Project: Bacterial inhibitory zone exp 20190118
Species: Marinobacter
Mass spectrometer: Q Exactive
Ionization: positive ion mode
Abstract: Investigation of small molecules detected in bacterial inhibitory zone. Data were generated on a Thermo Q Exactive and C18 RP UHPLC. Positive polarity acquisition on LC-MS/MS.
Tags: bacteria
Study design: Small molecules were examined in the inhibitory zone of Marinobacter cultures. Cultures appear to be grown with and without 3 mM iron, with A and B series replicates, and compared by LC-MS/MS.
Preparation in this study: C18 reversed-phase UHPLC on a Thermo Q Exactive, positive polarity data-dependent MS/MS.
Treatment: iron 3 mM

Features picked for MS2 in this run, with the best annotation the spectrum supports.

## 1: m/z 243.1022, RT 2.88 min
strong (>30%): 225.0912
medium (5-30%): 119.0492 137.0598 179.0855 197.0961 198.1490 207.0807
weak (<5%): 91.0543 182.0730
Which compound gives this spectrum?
Composition C15H15O3+; not identified further. Estimated probability 1.00.
Fragment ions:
- 91.0543 C7H7+ (C8H8O3 lost)
- 119.0492 C8H7O+ (C7H8O2 lost)
- 137.0598 C8H9O2+ (C7H6O lost)
- 179.0855 C14H11+ (CH2O2 + H2O lost)
- 197.0961 C14H13O+ (CH2O2 lost)
- 207.0807 C15H11O+ (2 H2O lost)
- 225.0912 C15H13O2+ (H2O lost)

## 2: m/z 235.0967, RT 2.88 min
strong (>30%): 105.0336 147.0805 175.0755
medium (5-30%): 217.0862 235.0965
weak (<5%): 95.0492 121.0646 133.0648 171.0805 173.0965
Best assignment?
Composition C13H15O4+; not identified further. Estimated probability 1.00.
Fragment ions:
- 105.0336 C7H5O+ (C6H10O3 lost)
- 147.0805 C10H11O+ (C3H4O3 lost)
- 175.0755 C11H11O2+ (C2H4O2 lost)
- 217.0862 C13H13O3+ (H2O lost)
- 235.0965 precursor

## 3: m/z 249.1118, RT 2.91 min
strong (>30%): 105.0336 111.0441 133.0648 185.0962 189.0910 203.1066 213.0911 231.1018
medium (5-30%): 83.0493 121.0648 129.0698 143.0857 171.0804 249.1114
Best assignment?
Likely formula C14H16O4 ([M+H]+, ion C14H17O4+). Estimated probability 0.87.
Fragment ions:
- 83.0493 C5H7O+ (C9H10O3 lost)
- 105.0336 C7H5O+ (C7H12O3 lost)
- 111.0441 C6H7O2+ (C8H10O2 lost)
- 121.0648 C8H9O+ (C6H8O3 lost)
- 129.0698 C10H9+ (C4H8O4 lost)
- 133.0648 C9H9O+ (C5H8O3 lost)
- 143.0857 C11H11+ (C3H6O4 lost)
- 171.0804 C12H11O+ (C2H6O3 lost)
- 185.0962 C13H13O+ (CH2O2 + H2O lost)
- 189.0910 C12H13O2+ (C2H4O2 lost)
- 203.1066 C13H15O2+ (CH2O2 lost)
- 213.0911 C14H13O2+ (2 H2O lost)
- 231.1018 C14H15O3+ (H2O lost)
- 249.1114 precursor

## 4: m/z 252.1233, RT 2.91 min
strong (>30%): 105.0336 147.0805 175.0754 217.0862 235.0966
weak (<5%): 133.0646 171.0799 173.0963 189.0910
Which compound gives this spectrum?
Likely formula C13H14O4 ([M+NH4]+, ion C13H18NO4+). Class: Organooxygen compounds. Estimated probability 0.99.
Fragment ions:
- 105.0336 C7H5O+ (C6H13NO3 lost)
- 147.0805 C10H11O+ (C3H7NO3 lost)
- 173.0963 C12H13O+ (CH5NO3 lost)
- 175.0754 C11H11O2+ (C2H7NO2 lost)
- 217.0862 C13H13O3+ (H2O + NH3 lost)
- 235.0966 C13H15O4+ (NH3 lost)

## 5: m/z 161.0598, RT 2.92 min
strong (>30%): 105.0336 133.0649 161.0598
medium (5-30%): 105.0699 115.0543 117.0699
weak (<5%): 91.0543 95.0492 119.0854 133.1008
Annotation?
Composition C10H9O2+; not identified further. Estimated probability 1.00.
Fragment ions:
- 91.0543 C7H7+ (C3H2O2 lost)
- 95.0492 C6H7O+ (C4H2O lost)
- 105.0336 C7H5O+ (C3H4O lost)
- 105.0699 C8H9+ (C2O2 lost)
- 115.0543 C9H7+ (CH2O2 lost)
- 117.0699 C9H9+ (CO2 lost)
- 133.0649 C9H9O+ (CO lost)
- 161.0598 precursor

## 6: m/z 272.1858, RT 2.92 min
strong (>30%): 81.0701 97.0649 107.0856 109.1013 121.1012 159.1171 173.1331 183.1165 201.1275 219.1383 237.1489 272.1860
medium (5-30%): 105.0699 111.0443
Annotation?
Likely formula C14H22O4 ([M+NH4]+, ion C14H26NO4+). Estimated probability 1.00.
Fragment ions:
- 81.0701 C6H9+ (C8H17NO4 lost)
- 97.0649 C6H9O+ (C8H17NO3 lost)
- 105.0699 C8H9+ (C6H17NO4 lost)
- 107.0856 C8H11+ (C6H15NO4 lost)
- 109.1013 C8H13+ (C6H13NO4 lost)
- 111.0443 C6H7O2+ (C8H19NO2 lost)
- 121.1012 C9H13+ (C5H13NO4 lost)
- 159.1171 C12H15+ (C2H11NO4 lost)
- 173.1331 C13H17+ (CH9NO4 lost)
- 183.1165 C14H15+ (H11NO4 lost)
- 201.1275 C14H17O+ (H9NO3 lost)
- 219.1383 C14H19O2+ (2 H2O + NH3 lost)
- 237.1489 C14H21O3+ (H2O + NH3 lost)
- 272.1860 precursor

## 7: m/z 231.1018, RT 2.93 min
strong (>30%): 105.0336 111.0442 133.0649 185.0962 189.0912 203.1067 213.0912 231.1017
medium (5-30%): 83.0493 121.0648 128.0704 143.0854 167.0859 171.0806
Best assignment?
Composition C14H15O3+; not identified further. Estimated probability 1.00. Possibly an in-source product of 3.
Fragment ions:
- 83.0493 C5H7O+ (C9H8O2 lost)
- 105.0336 C7H5O+ (C7H10O2 lost)
- 111.0442 C6H7O2+ (C8H8O lost)
- 121.0648 C8H9O+ (C6H6O2 lost)
- 133.0649 C9H9O+ (C5H6O2 lost)
- 143.0854 C11H11+ (C3H4O3 lost)
- 167.0859 C13H11+ (CH2O2 + H2O lost)
- 171.0806 C12H11O+ (C2H4O2 lost)
- 185.0962 C13H13O+ (CH2O2 lost)
- 189.0912 C12H13O2+ (C2H2O lost)
- 203.1067 C13H15O2+ (CO lost)
- 213.0912 C14H13O2+ (H2O lost)
- 231.1017 precursor

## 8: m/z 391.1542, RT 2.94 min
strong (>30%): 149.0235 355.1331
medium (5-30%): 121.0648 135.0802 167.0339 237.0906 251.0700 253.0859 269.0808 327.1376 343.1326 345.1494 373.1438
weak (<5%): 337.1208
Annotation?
Likely formula C24H22O5 ([M+H]+, ion C24H23O5+). Estimated probability 0.95.
Fragment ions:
- 121.0648 C8H9O+
- 135.0802 C9H11O+
- 149.0235 C8H5O3+
- 167.0339 C8H7O4+
- 237.0906 C16H13O2+ (C8H10O3 lost)
- 251.0700 C16H11O3+ (C8H12O2 lost)
- 253.0859 C16H13O3+ (C8H10O2 lost)
- 269.0808 C16H13O4+ (C8H10O lost)
- 327.1376 C23H19O2+ (CH2O2 + H2O lost)
- 337.1208 C24H17O2+ (3 H2O lost)
- 343.1326 C23H19O3+ (CH4O2 lost)
- 345.1494 C23H21O3+ (CH2O2 lost)
- 355.1331 C24H19O3+ (2 H2O lost)
- 373.1438 C24H21O4+ (H2O lost)

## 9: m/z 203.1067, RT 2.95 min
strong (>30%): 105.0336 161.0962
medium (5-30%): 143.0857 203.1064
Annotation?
Composition C13H15O2+; not identified further. Estimated probability 0.99.
Fragment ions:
- 105.0336 C7H5O+ (C6H10O lost)
- 143.0857 C11H11+ (C2H4O2 lost)
- 161.0962 C11H13O+ (C2H2O lost)
- 203.1064 precursor

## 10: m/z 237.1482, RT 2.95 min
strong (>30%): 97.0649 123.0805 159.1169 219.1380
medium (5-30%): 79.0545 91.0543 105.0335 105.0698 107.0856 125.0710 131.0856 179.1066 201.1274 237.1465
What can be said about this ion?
Composition C14H21O3+; not identified further. Estimated probability 1.00.
Fragment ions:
- 79.0545 C6H7+ (C8H14O3 lost)
- 91.0543 C7H7+ (C7H14O3 lost)
- 97.0649 C6H9O+ (C8H12O2 lost)
- 105.0335 C7H5O+ (C7H16O2 lost)
- 105.0698 C8H9+ (C6H12O3 lost)
- 107.0856 C8H11+ (C6H10O3 lost)
- 131.0856 C10H11+ (C4H10O3 lost)
- 159.1169 C12H15+ (C2H6O3 lost)
- 179.1066 C11H15O2+ (C3H6O lost)
- 201.1274 C14H17O+ (2 H2O lost)
- 219.1380 C14H19O2+ (H2O lost)
- 237.1465 precursor

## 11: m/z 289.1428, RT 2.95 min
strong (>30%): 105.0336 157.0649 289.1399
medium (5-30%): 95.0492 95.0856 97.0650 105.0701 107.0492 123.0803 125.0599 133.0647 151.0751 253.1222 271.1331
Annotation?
Likely formula C17H20O4 ([M+H]+, ion C17H21O4+). Estimated probability 0.83.
Fragment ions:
- 95.0492 C6H7O+ (C11H14O3 lost)
- 95.0856 C7H11+ (C10H10O4 lost)
- 97.0650 C6H9O+ (C11H12O3 lost)
- 105.0336 C7H5O+ (C10H16O3 lost)
- 105.0701 C8H9+ (C9H12O4 lost)
- 107.0492 C7H7O+ (C10H14O3 lost)
- 125.0599 C7H9O2+ (C10H12O2 lost)
- 133.0647 C9H9O+ (C8H12O3 lost)
- 151.0751 C9H11O2+ (C8H10O2 lost)
- 157.0649 C11H9O+ (C6H12O3 lost)
- 253.1222 C17H17O2+ (2 H2O lost)
- 271.1331 C17H19O3+ (H2O lost)

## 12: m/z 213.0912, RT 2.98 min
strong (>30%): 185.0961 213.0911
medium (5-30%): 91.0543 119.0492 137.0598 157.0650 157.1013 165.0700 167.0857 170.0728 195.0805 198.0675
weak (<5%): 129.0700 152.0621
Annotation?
Composition C14H13O2+; not identified further. Estimated probability 1.00.
Fragment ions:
- 91.0543 C7H7+ (C7H6O2 lost)
- 119.0492 C8H7O+ (C6H6O lost)
- 129.0700 C10H9+ (C4H4O2 lost)
- 137.0598 C8H9O2+ (C6H4 lost)
- 152.0621 C12H8+•
- 157.0650 C11H9O+ (C3H4O lost)
- 157.1013 C12H13+ (C2O2 lost)
- 165.0700 C13H9+ (CH4O2 lost)
- 167.0857 C13H11+ (CH2O2 lost)
- 170.0728 C12H10O+•
- 185.0961 C13H13O+ (CO lost)
- 195.0805 C14H11O+ (H2O lost)
- 198.0675 C13H10O2+•
- 213.0911 precursor

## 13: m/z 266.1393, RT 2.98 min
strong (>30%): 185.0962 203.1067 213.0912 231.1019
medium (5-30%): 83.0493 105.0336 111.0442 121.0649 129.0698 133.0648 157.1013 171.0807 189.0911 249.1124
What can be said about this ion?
Likely formula C14H16O4 ([M+NH4]+, ion C14H20NO4+). Estimated probability 1.00.
Fragment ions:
- 83.0493 C5H7O+ (C9H13NO3 lost)
- 105.0336 C7H5O+ (C7H15NO3 lost)
- 111.0442 C6H7O2+ (C8H13NO2 lost)
- 121.0649 C8H9O+ (C6H11NO3 lost)
- 129.0698 C10H9+ (C4H11NO4 lost)
- 133.0648 C9H9O+ (C5H11NO3 lost)
- 157.1013 C12H13+ (C2H7NO4 lost)
- 171.0807 C12H11O+ (C2H9NO3 lost)
- 185.0962 C13H13O+ (CH7NO3 lost)
- 189.0911 C12H13O2+ (C2H7NO2 lost)
- 203.1067 C13H15O2+ (CH5NO2 lost)
- 213.0912 C14H13O2+ (2 H2O + NH3 lost)
- 231.1019 C14H15O3+ (H2O + NH3 lost)
- 249.1124 C14H17O4+ (NH3 lost)

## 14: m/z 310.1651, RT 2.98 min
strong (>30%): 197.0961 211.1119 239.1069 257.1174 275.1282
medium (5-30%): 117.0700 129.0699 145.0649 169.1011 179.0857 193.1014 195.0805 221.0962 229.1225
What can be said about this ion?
Likely formula C16H20O5 ([M+NH4]+, ion C16H24NO5+). Estimated probability 0.91.
Fragment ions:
- 117.0700 C9H9+ (C7H15NO5 lost)
- 129.0699 C10H9+ (C6H15NO5 lost)
- 145.0649 C10H9O+ (C6H15NO4 lost)
- 169.1011 C13H13+ (C3H11NO5 lost)
- 179.0857 C14H11+ (C2H13NO5 lost)
- 193.1014 C15H13+ (CH11NO5 lost)
- 195.0805 C14H11O+ (C2H13NO4 lost)
- 197.0961 C14H13O+ (C2H11NO4 lost)
- 211.1119 C15H15O+ (CH9NO4 lost)
- 221.0962 C16H13O+ (H11NO4 lost)
- 229.1225 C15H17O2+ (CH7NO3 lost)
- 239.1069 C16H15O2+ (H9NO3 lost)
- 257.1174 C16H17O3+ (2 H2O + NH3 lost)
- 275.1282 C16H19O4+ (H2O + NH3 lost)

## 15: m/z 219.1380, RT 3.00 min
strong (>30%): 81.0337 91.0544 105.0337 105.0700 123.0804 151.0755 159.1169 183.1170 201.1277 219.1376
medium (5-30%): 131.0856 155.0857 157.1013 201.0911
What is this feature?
Composition C14H19O2+; not identified further. Estimated probability 1.00. Possibly an in-source product of 10.
Fragment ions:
- 81.0337 C5H5O+ (C9H14O lost)
- 91.0544 C7H7+ (C7H12O2 lost)
- 105.0337 C7H5O+ (C7H14O lost)
- 105.0700 C8H9+ (C6H10O2 lost)
- 131.0856 C10H11+ (C4H8O2 lost)
- 151.0755 C9H11O2+ (C5H8 lost)
- 155.0857 C12H11+ (C2H8O2 lost)
- 157.1013 C12H13+ (C2H6O2 lost)
- 159.1169 C12H15+ (C2H4O2 lost)
- 183.1170 C14H15+ (2 H2O lost)
- 201.1277 C14H17O+ (H2O lost)
- 219.1376 precursor

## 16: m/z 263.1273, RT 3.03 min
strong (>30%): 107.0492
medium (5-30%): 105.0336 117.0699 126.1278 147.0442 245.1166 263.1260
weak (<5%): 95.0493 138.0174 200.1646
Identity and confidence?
Best ion formula, uncertain: C15H19O4+. Estimated probability 0.89.
Fragment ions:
- 105.0336 C7H5O+ (C8H14O3 lost)
- 107.0492 C7H7O+ (C8H12O3 lost)
- 117.0699 C9H9+ (C6H10O4 lost)
- 147.0442 C9H7O2+ (C6H12O2 lost)
- 245.1166 C15H17O3+ (H2O lost)
- 263.1260 precursor

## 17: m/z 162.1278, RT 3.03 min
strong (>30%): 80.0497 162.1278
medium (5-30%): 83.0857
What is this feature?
Composition C11H16N+; not identified further. Class: Pyridines and derivatives. Estimated probability 0.99.
Fragment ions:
- 80.0497 C5H6N+ (C6H10 lost)
- 83.0857 C6H11+ (C5H5N lost)
- 162.1278 precursor
Chance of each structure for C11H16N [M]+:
- 8% 1-cyclohexylpyridin-1-ium, c1cc[n+](C2CCCCC2)cc1
- 6% 1-hex-2-enylpyridin-1-ium, CCCC=CC[n+]1ccccc1
- 86% something else

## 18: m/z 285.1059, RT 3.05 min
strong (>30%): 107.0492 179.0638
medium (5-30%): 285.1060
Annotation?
Likely formula C16H16N2OS ([M+H]+, ion C16H17N2OS+). Estimated probability 0.95.
Fragment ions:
- 107.0492 C7H7O+ (C9H10N2S lost)
- 179.0638 C9H11N2S+ (C7H6O lost)
- 285.1060 precursor

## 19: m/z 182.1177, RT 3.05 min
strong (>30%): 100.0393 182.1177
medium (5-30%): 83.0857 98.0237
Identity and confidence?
Composition C10H16NO2+; not identified further. Estimated probability 0.99.
Fragment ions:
- 83.0857 C6H11+ (C4H5NO2 lost)
- 98.0237 C4H4NO2+ (C6H12 lost)
- 100.0393 C4H6NO2+ (C6H10 lost)
- 182.1177 precursor

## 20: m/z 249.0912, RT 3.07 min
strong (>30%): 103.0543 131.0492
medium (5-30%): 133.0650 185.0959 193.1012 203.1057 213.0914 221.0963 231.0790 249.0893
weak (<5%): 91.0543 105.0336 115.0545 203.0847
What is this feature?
Composition C17H13O2+; not identified further. Estimated probability 1.00.
Fragment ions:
- 91.0543 C7H7+ (C10H6O2 lost)
- 103.0543 C8H7+ (C9H6O2 lost)
- 105.0336 C7H5O+ (C10H8O lost)
- 115.0545 C9H7+ (C8H6O2 lost)
- 131.0492 C9H7O+ (C8H6O lost)
- 133.0650 C9H9O+ (C8H4O lost)
- 193.1012 C15H13+ (C2O2 lost)
- 203.0847 C16H11+ (CH2O2 lost)
- 221.0963 C16H13O+ (CO lost)
- 231.0790 C17H11O+ (H2O lost)
- 249.0893 precursor
